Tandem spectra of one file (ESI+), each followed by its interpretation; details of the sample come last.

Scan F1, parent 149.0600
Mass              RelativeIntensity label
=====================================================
80.931            2
82.065            3
93.070            3                 C7H9+ (loss of C2O2)
105.034           58                C7H5O+ (loss of C2H4O)
105.071           2                 C8H9+ (loss of CO2)
105.963           5
120.081           4
122.097           3
149.060           100               C9H9O2+ (precursor)
-> Ion formula C9H9O2+; adduct and structure open. Elutes at 202 s.
Chance of each structure: 0.23 Cinnamic acid, O=C(O)C=Cc1ccccc1 as [M+H]+ | 0.08 Vinyl benzoate, C=COC(=O)c1ccccc1 as [M+H]+ | 0.05 2-Hydroxyethyl benzoate, O=C(OCCO)c1ccccc1 as [M+H-H2O]+ | 0.03 2-phenyl-1,3-dioxolan-2-ol, OC1(c2ccccc2)OCCO1 as [M+H-H2O]+ | 0.61 none of these

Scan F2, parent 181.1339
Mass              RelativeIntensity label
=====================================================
70.065            2                 C4H8N+
95.086            3                 C7H11+ (loss of C3H6N2O)
107.086           2                 C8H11+ (loss of C2H6N2O)
111.056           2                 C5H7N2O+ (loss of C5H10)
111.092           2                 C6H11N2+ (loss of C4H6O)
111.969           2
121.101           5                 C9H13+ (loss of CH4N2O)
123.044           2
123.081           33                C8H11O+ (loss of C2H6N2)
124.076           3                 C7H10NO+ (loss of C3H7N)
125.071           4                 C6H9N2O+ (loss of C4H8)
136.113           8                 C9H14N+ (loss of CH3NO)
138.091           2                 C8H12NO+ (loss of C2H5N)
138.128           2                 C9H16N+ (loss of HNCO)
139.077           2
139.087           6                 C7H11N2O+ (loss of C3H6)
139.112           2                 C9H15O+ (loss of CH2N2)
150.091           2                 C9H12NO+ (loss of CH5N)
152.095           2
153.138           2                 C9H17N2+ (loss of CO)
163.112           2
181.134           100               C10H17N2O+ (precursor)
-> Ion formula C10H17N2O+; adduct and structure open. Elutes at 202 s.

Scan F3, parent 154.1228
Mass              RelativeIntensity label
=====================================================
55.055            15                C4H7+ (loss of C5H9NO)
57.034            11                C3H5O+ (loss of C6H11N)
57.070            40                C4H9+ (loss of C5H7NO)
58.029            13                C2H4NO+ (loss of C7H12)
58.066            100               C3H8N+ (loss of C6H8O)
69.070            11                C5H9+ (loss of C4H7NO)
71.086            16                C5H11+ (loss of C4H5NO)
81.070            80                C6H9+ (loss of C3H7NO)
83.086            12                C6H11+ (loss of C3H5NO)
95.085            19                C7H11+ (loss of C2H5NO)
97.065            23                C6H9O+ (loss of C3H7N)
97.101            16                C7H13+ (loss of C2H3NO)
99.044            18
100.076           19                C5H10NO+ (loss of C4H6)
107.018           12
109.101           10                C8H13+ (loss of CH3NO)
129.844           10
-> Ion formula C9H16NO+; adduct and structure open. Elutes at 203 s.

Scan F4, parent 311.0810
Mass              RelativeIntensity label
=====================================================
92.049            17                C6H6N+
108.045           34                C6H6NO+
155.069           5
156.012           100               C6H6NO2S+
156.077           97                C6H10N3O2+
194.805           4
218.023           15                C6H8N3O4S+ (loss of C6H7N)
245.104           29                C12H13N4O2+ (loss of H2O2S)
311.081           86                C12H15N4O4S+ (precursor)
-> [M+H]+ of Sulfadimethoxine (C12H14N4O4S); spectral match. COc1cc(NS(=O)(=O)c2ccc(N)cc2)nc(OC)n1 The spectrum does not separate it from Sulfadoxine (COc1ncnc(NS(=O)(=O)c2ccc(N)cc2)c1OC). Class: Benzenoids / Benzene and substituted derivatives. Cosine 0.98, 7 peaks. Elutes at 204 s.

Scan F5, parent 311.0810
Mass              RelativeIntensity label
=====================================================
92.050            18                C6H6N+
108.045           35                C6H6NO+
109.048           4
154.061           2                 C6H8N3O2+
155.069           8
156.012           99                C6H6NO2S+
156.077           100               C6H10N3O2+
157.015           14
157.081           12
158.007           4
218.023           16                C6H8N3O4S+ (loss of C6H7N)
219.027           3
230.081           3
245.104           30                C12H13N4O2+ (loss of H2O2S)
246.107           10
311.081           61                C12H15N4O4S+ (precursor)
-> Putatively Sulfadimethoxine (C12H14N4O4S, [M+H]+): COc1cc(NS(=O)(=O)c2ccc(N)cc2)nc(OC)n1 The isomer Sulfadoxine (COc1ncnc(NS(=O)(=O)c2ccc(N)cc2)c1OC) fits about as well. Compound class: Benzenoids / Benzene and substituted derivatives. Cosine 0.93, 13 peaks. Elutes at 205 s.

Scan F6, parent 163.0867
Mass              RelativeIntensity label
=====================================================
54.932            2
68.050            10                C4H6N+ (loss of C5H5NO)
105.034           52                C7H5O+ (loss of C2H6N2)
108.045           2                 C6H6NO+ (loss of C3H5N)
110.060           4                 C6H8NO+ (loss of C3H3N)
116.071           4
119.086           3
120.081           15                C8H10N+ (loss of HNCO)
121.085           3
122.060           3                 C7H8NO+ (loss of C2H3N)
122.096           8
134.096           3
136.076           2
136.113           2
138.055           8
163.087           100               C9H11N2O+ (precursor)
-> C9H11N2O+; most likely C9H10N2O as [M+H]+. No structure assigned. Elutes at 205 s.
Chance of each structure for C9H10N2O [M+H]+: 0.07 Aminorex, NC1=NCC(c2ccccc2)O1 | 0.04 N-(1-aminoethylidene)benzamide, CC(N)=NC(=O)c1ccccc1 | 0.04 N-(methyliminomethyl)benzamide, CN=CNC(=O)c1ccccc1 | 0.85 none of these

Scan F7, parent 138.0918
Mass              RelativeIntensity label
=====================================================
61.893            2
67.055            2                 C5H7+ (loss of C3H5NO)
81.070            2                 C6H9+ (loss of C2H3NO)
93.070            5                 C7H9+ (loss of CH3NO)
95.073            4
95.086            6                 C7H11+ (loss of HNCO)
96.081            2                 C6H10N+ (loss of C2H2O)
97.065            3                 C6H9O+ (loss of C2H3N)
109.101           3
110.060           3                 C6H8NO+ (loss of C2H4)
110.097           17                C7H12N+ (loss of CO)
121.102           2
138.092           100               C8H12NO+ (precursor)
-> Ion formula C8H12NO+; adduct and structure open. Elutes at 205 s.

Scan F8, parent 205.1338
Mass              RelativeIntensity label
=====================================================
81.070            3                 C6H9+
94.065            6                 C6H8N+
96.081            4                 C6H10N+
108.081           12                C7H10N+ (loss of C5H7NO)
109.065           13                C7H9O+ (loss of C5H8N2)
110.097           3                 C7H12N+ (loss of C5H5NO)
120.081           4                 C8H10N+ (loss of C4H7NO)
122.097           4                 C8H12N+ (loss of C4H5NO)
123.081           5                 C8H11O+ (loss of C4H6N2)
124.076           4                 C7H10NO+ (loss of C5H7N)
133.101           9                 C10H13+ (loss of C2H4N2O)
138.092           6                 C8H12NO+ (loss of C4H5N)
146.097           6                 C10H12N+ (loss of C2H5NO)
149.071           4                 C8H9N2O+ (loss of C4H8)
160.112           7                 C11H14N+ (loss of CH3NO)
163.086           3                 C9H11N2O+ (loss of C3H6)
163.123           3                 C10H15N2+ (loss of C2H2O)
169.086           7
174.092           4                 C11H12NO+ (loss of CH5N)
177.139           5                 C11H17N2+ (loss of CO)
188.107           10                C12H14NO+ (loss of NH3)
205.134           100               C12H17N2O+ (precursor)
-> C12H17N2O+; most likely C12H16N2O as [M+H]+. No structure assigned. Elutes at 206 s.

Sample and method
Sample origin: Homo sapiens
Mass spectrometer: Q Exactive
Material: tooth crown (enamel and dentin)
Method: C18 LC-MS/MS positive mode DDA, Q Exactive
Treatment: hydrogen peroxide bleaching
Dataset: phase 3 300 human teeth samples
Keywords: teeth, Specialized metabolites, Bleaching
